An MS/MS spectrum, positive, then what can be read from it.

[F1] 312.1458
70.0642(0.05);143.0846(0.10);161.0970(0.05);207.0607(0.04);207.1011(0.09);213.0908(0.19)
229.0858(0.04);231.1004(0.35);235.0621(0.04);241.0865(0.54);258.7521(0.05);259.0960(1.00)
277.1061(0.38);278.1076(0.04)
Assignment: Composition C15H22NO6+; not identified further. RT = 3.2 min.
Assigned peaks: 277.1061 C15H17O5+ loss of H2O + NH3 | 259.0960 C15H15O4+ loss of 2 H2O + NH3 | 231.1004 C14H15O3+ loss of CH7NO3 | 207.1011 C12H15O3+ | 143.0846 C11H11+

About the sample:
Organism: Aspergillus christenseniae
Acquired on: 6545 Q-TOF LC/MS
Sample: strain: IBT 22043; medium: malt extract autolysate agar (Oxoid); setting: agar plate screening
Title: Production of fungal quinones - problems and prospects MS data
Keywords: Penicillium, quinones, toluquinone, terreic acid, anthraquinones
